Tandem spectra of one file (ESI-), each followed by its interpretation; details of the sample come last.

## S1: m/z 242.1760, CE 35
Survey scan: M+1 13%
strong (>30%): 225.149 [C13H21O3- (NH3 lost)] 242.176 [precursor]
medium (5-30%): 59.014 [C2H3O2-] 112.985 181.159 [C12H21O- (CH3NO2 lost)] 198.113 [C10H16NO3- (C3H8 lost)]
weak (<5%): 61.988 76.930 76.974 79.043 79.957 83.050 [C5H7O-] 126.056 [C6H8NO2-] 182.988 210.010 218.975 224.165 [C13H22NO2- (H2O lost)]
Annotation?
Likely formula C13H25NO3 ([M-H]-, ion C13H24NO3-). Confidence 0.73. Eluted at 3.6 min.
Ranked candidates for C13H25NO3 [M-H]-: 13-amino-13-oxotridecanoic acid, NC(=O)CCCCCCCCCCCC(=O)O (in silico) 0.07 | 2-amino-4-oxotridecanoic acid, CCCCCCCCCC(=O)CC(N)C(=O)O 0.04 | not listed 0.89

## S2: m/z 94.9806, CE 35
strong (>30%): 76.970 [CHO2S- (H2O lost)] 79.957 94.980 [precursor]
medium (5-30%): 67.030
weak (<5%): 50.003 59.967 68.014
What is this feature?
The ion is CH3O3S-. Possibly formed in the source. Confidence 0.96. Eluted at 3.6 min.

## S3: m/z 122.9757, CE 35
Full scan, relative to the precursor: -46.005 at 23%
strong (>30%): 79.957
medium (5-30%): 94.981 [CH3O3S- (CO lost)] 122.975 [precursor]
weak (<5%): 59.014 [C2H3O2- (O2S lost)] 61.018 64.006 64.970 68.998 95.014 95.025 107.009
Best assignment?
The ion is C2H3O4S-. Class: Organic sulfonic acids and derivatives. Confidence 1.00. Eluted at 3.6 min.

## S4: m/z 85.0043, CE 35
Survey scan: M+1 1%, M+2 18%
strong (>30%): 85.004 [precursor]
medium (5-30%): 57.993 [CNO2- (HCN lost)]
weak (<5%): 52.041 68.001 [C2N2O-•] 82.909
Annotation?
Likely formula C2H2N2O2 ([M-H]-, ion C2HN2O2-). Confidence 0.91. Eluted at 3.7 min.

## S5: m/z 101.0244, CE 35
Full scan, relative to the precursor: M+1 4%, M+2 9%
strong (>30%): 57.034 [C3H5O- (CO2 lost)] 59.014 [C2H3O2- (C2H2O lost)] 60.017 101.024 [precursor]
medium (5-30%): 55.019 [C3H3O- (CH2O2 lost)] 73.040 74.003 84.951
Identity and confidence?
The ion is C4H5O3-. Confidence 1.00. Eluted at 3.7 min.

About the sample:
Organism: Homo sapiens
MS platform: Thermo Orbitrap Fusion Lumos Tribrid
Study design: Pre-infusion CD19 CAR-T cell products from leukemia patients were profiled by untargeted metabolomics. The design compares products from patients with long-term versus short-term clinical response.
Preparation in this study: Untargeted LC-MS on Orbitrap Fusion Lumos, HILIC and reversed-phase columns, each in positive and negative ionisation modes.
Sample metadata: method: HILIC negative mode; clinical group: leukemia; material: pre-infusion CD19 CAR-T cells; sample source: CAR-T cells
Study: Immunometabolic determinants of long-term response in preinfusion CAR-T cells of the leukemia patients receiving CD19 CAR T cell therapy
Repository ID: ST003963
